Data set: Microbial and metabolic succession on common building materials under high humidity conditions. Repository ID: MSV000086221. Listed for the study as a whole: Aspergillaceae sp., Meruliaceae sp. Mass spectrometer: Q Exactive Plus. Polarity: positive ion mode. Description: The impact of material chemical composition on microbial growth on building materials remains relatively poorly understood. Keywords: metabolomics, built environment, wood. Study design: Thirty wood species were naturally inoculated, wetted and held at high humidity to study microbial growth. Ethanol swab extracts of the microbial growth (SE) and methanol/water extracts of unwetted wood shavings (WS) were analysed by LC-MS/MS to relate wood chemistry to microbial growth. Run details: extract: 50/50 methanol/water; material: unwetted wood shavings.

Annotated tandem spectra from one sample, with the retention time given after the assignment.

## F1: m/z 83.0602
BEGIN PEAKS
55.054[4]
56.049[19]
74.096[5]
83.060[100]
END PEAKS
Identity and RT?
Likely formula C4H6N2 ([M+H]+, ion C4H7N2+). Eluted at 10.3 min.
Structure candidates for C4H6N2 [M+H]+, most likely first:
  38% Fomepizole, Cc1cn[nH]c1
  7% 4-methylimidazole, Cc1cnc[nH]1
  55% something else
Peaks:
  56.049 = C3H6N+ loss of HCN
  83.060 = C4H7N2+ precursor

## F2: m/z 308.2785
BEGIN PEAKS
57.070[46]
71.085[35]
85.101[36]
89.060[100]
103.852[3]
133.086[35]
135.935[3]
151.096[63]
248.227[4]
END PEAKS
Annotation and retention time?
Likely formula C16H34O4 ([M+NH4]+, ion C16H38NO4+). Class: Organooxygen compounds. Eluted at 10.7 min.
Structure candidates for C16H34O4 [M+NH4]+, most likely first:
  49% 2-[2-(2-decoxyethoxy)ethoxy]ethanol, CCCCCCCCCCOCCOCCOCCO
  14% 2-[2-[2-(8-methylnonoxy)ethoxy]ethoxy]ethanol, CC(C)CCCCCCCOCCOCCOCCO
  6% 2-[2-[2-(3-methylnonoxy)ethoxy]ethoxy]ethanol, CCCCCCC(C)CCOCCOCCOCCO
  4% 2-[2-[2-(7-methylnonoxy)ethoxy]ethoxy]ethanol, CCC(C)CCCCCCOCCOCCOCCO
  27% something else
Peaks:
  57.070 = C4H9+
  71.085 = C5H11+
  85.101 = C6H13+
  151.096 = C6H15O4+

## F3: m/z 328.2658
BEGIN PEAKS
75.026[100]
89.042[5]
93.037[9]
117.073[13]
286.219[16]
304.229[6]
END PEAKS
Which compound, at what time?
Level 4: C19H37NOS | [M+H]+. Eluted at 12.5 min.
Peaks:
  75.026 = C3H7S+
  89.042 = C4H9S+
  93.037 = C3H9OS+
  117.073 = C6H13S+
  286.219 = C16H32NOS+ loss of C3H6

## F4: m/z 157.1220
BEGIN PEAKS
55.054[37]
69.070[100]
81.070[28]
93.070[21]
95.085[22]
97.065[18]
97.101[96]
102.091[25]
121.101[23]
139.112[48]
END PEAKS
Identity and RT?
Likely formula C9H16O2 ([M+H]+, ion C9H17O2+). Class: Lactones. Eluted at 10.2 min.
Structure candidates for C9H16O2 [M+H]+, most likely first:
  5% Delta-nonalactone, CCCCC1CCCC(=O)O1
  4% 5-butan-2-yl-3-methyloxolan-2-one, CCC(C)C1CC(C)C(=O)O1
  4% 3-methyl-6-propyloxan-2-one, CCCC1CCC(C)C(=O)O1
  4% 7-ethyl-3-methyloxepan-2-one, CCC1CCCC(C)C(=O)O1
  83% something else
Peaks:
  55.054 = C4H7+
  69.070 = C5H9+ loss of C4H8O2
  81.070 = C6H9+ loss of C3H8O2
  93.070 = C7H9+ loss of C2H8O2
  95.085 = C7H11+ loss of C2H6O2
  97.065 = C6H9O+ loss of C3H8O
  97.101 = C7H13+ loss of C2H4O2
  121.101 = C9H13+ loss of 2 H2O
  139.112 = C9H15O+ loss of H2O

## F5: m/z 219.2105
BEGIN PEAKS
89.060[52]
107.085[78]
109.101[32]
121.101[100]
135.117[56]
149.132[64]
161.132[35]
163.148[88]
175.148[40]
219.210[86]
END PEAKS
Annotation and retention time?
Composition C16H27+; not identified further. Eluted at 10.8 min.
Peaks:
  107.085 = C8H11+
  109.101 = C8H13+
  121.101 = C9H13+ loss of C7H14
  135.117 = C10H15+ loss of C6H12
  149.132 = C11H17+ loss of C5H10
  161.132 = C12H17+ loss of C4H10
  163.148 = C12H19+ loss of C4H8
  175.148 = C13H19+ loss of C3H8
  219.210 = C16H27+ precursor

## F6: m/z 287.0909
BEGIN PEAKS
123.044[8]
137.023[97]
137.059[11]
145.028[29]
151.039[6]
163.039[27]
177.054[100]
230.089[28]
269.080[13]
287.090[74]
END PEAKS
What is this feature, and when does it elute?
Likely formula C16H14O5 ([M+H]+, ion C16H15O5+). Eluted at 10.4 min.
Peaks:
  123.044 = C7H7O2+
  137.023 = C7H5O3+
  137.059 = C8H9O2+
  145.028 = C9H5O2+
  151.039 = C8H7O3+
  163.039 = C9H7O3+
  177.054 = C10H9O3+
  269.080 = C16H13O4+ loss of H2O
  287.090 = C16H15O5+ precursor

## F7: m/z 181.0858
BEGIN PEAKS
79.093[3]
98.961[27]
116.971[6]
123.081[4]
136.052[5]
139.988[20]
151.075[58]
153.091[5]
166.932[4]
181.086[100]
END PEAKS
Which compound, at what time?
Composition C10H13O3+; not identified further. Eluted at 12.3 min.
Peaks:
  123.081 = C8H11O+ loss of C2H2O2
  151.075 = C9H11O2+ loss of CH2O
  153.091 = C9H13O2+ loss of CO
  181.086 = C10H13O3+ precursor

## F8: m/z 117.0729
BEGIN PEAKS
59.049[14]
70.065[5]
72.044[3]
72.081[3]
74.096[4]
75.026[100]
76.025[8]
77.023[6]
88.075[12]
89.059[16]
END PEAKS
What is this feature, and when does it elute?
Composition C6H13S+; not identified further. Another ion of the same compound would help confirm this. Eluted at 12.0 min.
Peaks:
  75.026 = C3H7S+ loss of C3H6

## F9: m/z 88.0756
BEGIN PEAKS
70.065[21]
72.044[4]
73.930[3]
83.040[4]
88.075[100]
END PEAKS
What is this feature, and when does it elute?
Likely formula C4H9NO ([M+H]+, ion C4H10NO+). Eluted at 13.6 min.
Structure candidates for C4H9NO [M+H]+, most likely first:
  32% 2-(1-Aziridinyl)ethanol, OCCN1CC1
  5% 2-(methylamino)prop-2-en-1-ol, C=C(CO)NC
  4% (1-methylaziridin-2-yl)methanol, CN1CC1CO
  59% something else
Peaks:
  70.065 = C4H8N+ loss of H2O
  72.044 = C3H6NO+ loss of CH4
  88.075 = C4H10NO+ precursor

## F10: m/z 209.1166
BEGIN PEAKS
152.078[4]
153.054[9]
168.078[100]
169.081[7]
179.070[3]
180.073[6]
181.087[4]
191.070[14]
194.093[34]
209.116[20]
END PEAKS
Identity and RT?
Likely formula C12H16O3 ([M+H]+, ion C12H17O3+). Eluted at 10.4 min.
Structure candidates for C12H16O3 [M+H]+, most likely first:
  33% Elemicin, C=CCc1cc(OC)c(OC)c(OC)c1
  19% gamma-Asarone, C=CCc1cc(OC)c(OC)cc1OC
  48% something else
Peaks:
  153.054 = C8H9O3+ loss of C4H8
  168.078 = C9H12O3+•
  181.087 = C10H13O3+ loss of C2H4
  194.093 = C11H14O3+•
  209.116 = C12H17O3+ precursor

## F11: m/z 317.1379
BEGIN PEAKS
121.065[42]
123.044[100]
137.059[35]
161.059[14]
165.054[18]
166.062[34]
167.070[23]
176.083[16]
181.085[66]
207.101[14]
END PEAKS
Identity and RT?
Composition C18H21O5+; not identified further. Eluted at 10.5 min.
Peaks:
  121.065 = C8H9O+
  123.044 = C7H7O2+
  137.059 = C8H9O2+
  161.059 = C10H9O2+
  165.054 = C9H9O3+
  166.062 = C9H10O3+•
  167.070 = C9H11O3+
  176.083 = C11H12O2+•
  181.085 = C10H13O3+
  207.101 = C12H15O3+

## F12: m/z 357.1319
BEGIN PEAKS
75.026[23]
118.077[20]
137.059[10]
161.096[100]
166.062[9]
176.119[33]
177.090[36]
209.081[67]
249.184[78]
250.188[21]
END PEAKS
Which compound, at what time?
Composition C20H21O6+; not identified further. Eluted at 10.3 min.
Structure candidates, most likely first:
  8% Pluviatilol, COc1cc(C2OCC3C(c4ccc5c(c4)OCO5)OCC23)ccc1O as [M+H]+
  4% 6-hydroxypinoresinol, COc1cc(C2OCC3C2COC3(O)c2ccc(O)c(OC)c2)ccc1O as [M+H-H2O]+
  4% Balanophonin, COc1cc(C2Oc3c(OC)cc(C=CC=O)cc3C2CO)ccc1O as [M+H]+
  84% something else
Peaks:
  118.077 = C9H10+•
  137.059 = C8H9O2+
  161.096 = C11H13O+
  176.119 = C12H16O+•
  177.090 = C11H13O2+
  209.081 = C11H13O4+

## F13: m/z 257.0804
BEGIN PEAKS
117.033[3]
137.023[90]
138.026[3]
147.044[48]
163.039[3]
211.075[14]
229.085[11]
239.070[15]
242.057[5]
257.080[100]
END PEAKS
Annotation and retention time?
Likely formula C15H12O4 ([M+H]+, ion C15H13O4+). Eluted at 10.6 min.
Structure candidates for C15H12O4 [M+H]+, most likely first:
  25% isoliquiritigenin, O=C(C=Cc1ccc(O)cc1)c1ccc(O)cc1O
  11% Liquiritigenin, O=C1CC(c2ccc(O)cc2)Oc2cc(O)ccc21
  8% O=C1C(=C2C=CC(O)=CC2)COc2cc(O)ccc21
  4% 2-Dehydro-O-desmethylangolensin, C=C(C(=O)c1ccc(O)cc1O)c1ccc(O)cc1
  52% something else
Peaks:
  137.023 = C7H5O3+
  147.044 = C9H7O2+
  211.075 = C14H11O2+ loss of CH2O2
  229.085 = C14H13O3+ loss of CO
  239.070 = C15H11O3+ loss of H2O
  257.080 = C15H13O4+ precursor

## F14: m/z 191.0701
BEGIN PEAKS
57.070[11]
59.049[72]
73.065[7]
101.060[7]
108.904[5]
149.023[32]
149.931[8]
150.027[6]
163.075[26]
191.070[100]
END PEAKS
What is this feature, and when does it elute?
Composition C11H11O3+; not identified further. Eluted at 10.6 min.
Peaks:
  59.049 = C3H7O+
  149.023 = C8H5O3+ loss of C3H6
  163.075 = C10H11O2+ loss of CO
  191.070 = C11H11O3+ precursor

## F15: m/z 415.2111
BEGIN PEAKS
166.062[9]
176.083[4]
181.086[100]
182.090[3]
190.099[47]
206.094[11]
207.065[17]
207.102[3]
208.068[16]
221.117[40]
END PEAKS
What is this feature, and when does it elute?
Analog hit: Duartin, Dimethyl Ether | COc1ccc2c(c1OC)OCC(c1ccc(OC)c(OC)c1OC)C2 | [M+H]+ | delta +54.0470 | +C4H6. (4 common, 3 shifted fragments) So [M+H]+ of C24H30O6. The link is tentative. Eluted at 11.0 min.
Peaks:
  181.086 = C10H13O3+
  190.099 = C12H14O2+•
  206.094 = C12H14O3+•
  207.102 = C12H15O3+
  221.117 = C13H17O3+

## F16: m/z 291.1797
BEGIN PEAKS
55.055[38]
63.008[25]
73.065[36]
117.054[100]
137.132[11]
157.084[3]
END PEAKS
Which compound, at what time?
Likely formula C14H26O6 ([M+H]+, ion C14H27O6+). Eluted at 10.9 min.
Structure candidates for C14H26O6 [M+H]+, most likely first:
  8% CC(OC(=O)OC(C)(C)C)C(C)OC(=O)OC(C)(C)C
  4% CC(C)COC(=O)OC(C)C(C)OC(=O)OCC(C)C
  4% butan-2-yl 3-butan-2-yloxycarbonyloxybutan-2-yl carbonate, CCC(C)OC(=O)OC(C)C(C)OC(=O)OC(C)CC
  84% something else
Peaks:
  55.055 = C4H7+
  63.008 = CH3O3+
  73.065 = C4H9O+
  117.054 = C5H9O3+
  137.132 = C10H17+

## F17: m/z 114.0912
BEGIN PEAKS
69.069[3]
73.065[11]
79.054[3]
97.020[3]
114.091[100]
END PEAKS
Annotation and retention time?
Composition C6H12NO+; not identified further. Eluted at 13.7 min.
Peaks:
  69.069 = C5H9+ loss of CH3NO
  73.065 = C4H9O+ loss of C2H3N
  79.054 = C6H7+ loss of H2O + NH3
  114.091 = C6H12NO+ precursor

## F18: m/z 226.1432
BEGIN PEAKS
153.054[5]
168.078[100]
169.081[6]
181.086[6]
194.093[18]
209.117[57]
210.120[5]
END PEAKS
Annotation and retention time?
Likely formula C12H16O3 ([M+NH4]+, ion C12H20NO3+). Eluted at 10.4 min.
Structure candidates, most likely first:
  36% Elemicin, C=CCc1cc(OC)c(OC)c(OC)c1 as [M+NH4]+
  15% 3,4,5-Trimethoxyamphetamine, COc1cc(CC(C)N)cc(OC)c1OC as [M+H]+
  10% gamma-Asarone, C=CCc1cc(OC)c(OC)cc1OC as [M+NH4]+
  39% something else
Peaks:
  153.054 = C8H9O3+ loss of C4H11N
  168.078 = C9H12O3+•
  181.086 = C10H13O3+ loss of C2H7N
  194.093 = C11H14O3+•
  209.117 = C12H17O3+ loss of NH3

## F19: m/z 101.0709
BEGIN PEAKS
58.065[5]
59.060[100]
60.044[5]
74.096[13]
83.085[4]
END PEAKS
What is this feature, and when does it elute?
Likely formula C4H8N2O ([M+H]+, ion C4H9N2O+). Class: Carboxylic acids and derivatives. Eluted at 13.4 min.
Structure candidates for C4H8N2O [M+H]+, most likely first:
  20% CC(=O)N(C)C=N (in silico)
  80% something else
Peaks:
  58.065 = C3H8N+ loss of HNCO
  59.060 = C2H7N2+ loss of C2H2O
  60.044 = C2H6NO+ loss of C2H3N

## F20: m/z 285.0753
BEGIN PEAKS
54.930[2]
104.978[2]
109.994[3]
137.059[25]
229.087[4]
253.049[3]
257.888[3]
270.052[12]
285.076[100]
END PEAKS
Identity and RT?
Likely formula C16H12O5 ([M+H]+, ion C16H13O5+). Eluted at 12.4 min.
Peaks:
  137.059 = C8H9O2+
  229.087 = C14H13O3+ loss of C2O2
  253.049 = C15H9O4+ loss of CH4O
  270.052 = C15H10O5+•
  285.076 = C16H13O5+ precursor

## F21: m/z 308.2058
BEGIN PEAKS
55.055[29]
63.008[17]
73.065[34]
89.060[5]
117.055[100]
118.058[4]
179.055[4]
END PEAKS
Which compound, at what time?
Likely formula C14H26O6 ([M+NH4]+, ion C14H30NO6+). Eluted at 10.9 min.
Structure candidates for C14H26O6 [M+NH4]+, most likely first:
  11% CC(OC(=O)OC(C)(C)C)C(C)OC(=O)OC(C)(C)C
  8% CC(C)(C)OC(=O)OCCCCOC(=O)OC(C)(C)C (in silico)
  4% butan-2-yl 3-butan-2-yloxycarbonyloxybutan-2-yl carbonate, CCC(C)OC(=O)OC(C)C(C)OC(=O)OC(C)CC
  77% something else
Peaks:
  55.055 = C4H7+
  63.008 = CH3O3+
  73.065 = C4H9O+
  89.060 = C4H9O2+
  117.055 = C5H9O3+

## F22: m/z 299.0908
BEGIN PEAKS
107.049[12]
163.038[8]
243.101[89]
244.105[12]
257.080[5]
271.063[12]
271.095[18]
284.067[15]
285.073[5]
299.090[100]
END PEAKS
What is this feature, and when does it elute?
Likely formula C17H14O5 ([M+H]+, ion C17H15O5+). Eluted at 10.7 min.
Peaks:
  107.049 = C7H7O+
  163.038 = C9H7O3+
  243.101 = C15H15O3+ loss of C2O2
  257.080 = C15H13O4+ loss of C2H2O
  271.095 = C16H15O4+ loss of CO
  284.067 = C16H12O5+•
  299.090 = C17H15O5+ precursor

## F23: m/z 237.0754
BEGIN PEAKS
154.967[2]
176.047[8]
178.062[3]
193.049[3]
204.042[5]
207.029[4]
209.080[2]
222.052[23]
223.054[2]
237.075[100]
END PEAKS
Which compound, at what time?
[M+H]+, C12H12O5, COc1cc2ccc(=O)oc2c(OC)c1OC, 6,7,8-trimethoxychromen-2-one [level 2] Stereochemistry is not determined. Belongs to Coumarins and derivatives. Eluted at 11.3 min.
Peaks:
  176.047 = C10H8O3+•
  178.062 = C10H10O3+•
  193.049 = C10H9O4+ loss of C2H4O
  204.042 = C11H8O4+•
  207.029 = C10H7O5+ loss of C2H6
  209.080 = C11H13O4+ loss of CO
  222.052 = C11H10O5+•
  237.075 = C12H13O5+ precursor

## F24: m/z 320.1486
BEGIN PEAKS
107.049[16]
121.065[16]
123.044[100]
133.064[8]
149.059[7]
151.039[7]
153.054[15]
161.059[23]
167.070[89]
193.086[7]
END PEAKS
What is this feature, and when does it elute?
Likely formula C17H18O5 ([M+NH4]+, ion C17H22NO5+). Eluted at 10.2 min.
Structure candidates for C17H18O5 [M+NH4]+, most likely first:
  40% COc1ccc(C2COc3cc(O)ccc3C2)c(OC)c1O
  12% 3-(2-Hydroxy-3,4-dimethoxyphenyl)-7-chromanol, COc1ccc(C2COc3cc(O)ccc3C2)c(O)c1OC
  48% something else
Peaks:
  107.049 = C7H7O+
  121.065 = C8H9O+
  123.044 = C7H7O2+
  133.064 = C9H9O+
  149.059 = C9H9O2+
  151.039 = C8H7O3+
  153.054 = C8H9O3+
  161.059 = C10H9O2+
  167.070 = C9H11O3+
  193.086 = C11H13O3+

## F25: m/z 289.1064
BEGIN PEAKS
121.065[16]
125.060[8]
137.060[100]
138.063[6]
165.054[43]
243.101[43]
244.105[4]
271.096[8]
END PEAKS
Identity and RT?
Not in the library, but it fragments like 1-(2,4-dihydroxy-5-methylphenyl)-2-(4-methylphenoxy)ethanone (Cc1ccc(OCC(=O)c2cc(C)c(O)cc2O)cc1) offset by +15.9949 = +O. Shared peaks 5, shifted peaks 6. That gives C16H16O5 ([M+H]+). The link is tentative. Eluted at 10.6 min.
Peaks:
  121.065 = C8H9O+
  125.060 = C7H9O2+
  137.060 = C8H9O2+
  165.054 = C9H9O3+
  243.101 = C15H15O3+ loss of CH2O2
  271.096 = C16H15O4+ loss of H2O

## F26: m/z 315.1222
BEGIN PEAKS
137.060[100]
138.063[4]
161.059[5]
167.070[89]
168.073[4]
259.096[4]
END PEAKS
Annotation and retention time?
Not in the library, but it fragments like Pterocarpin methylether (COc1ccc2c(c1)OCC1c3cc4c(cc3OC21)OCO4) offset by +16.0313 = +CH4. 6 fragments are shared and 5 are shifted. That gives C18H18O5 ([M+H]+). Treat the relationship as a lead only. Eluted at 10.5 min.
Peaks:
  137.060 = C8H9O2+
  161.059 = C10H9O2+
  167.070 = C9H11O3+
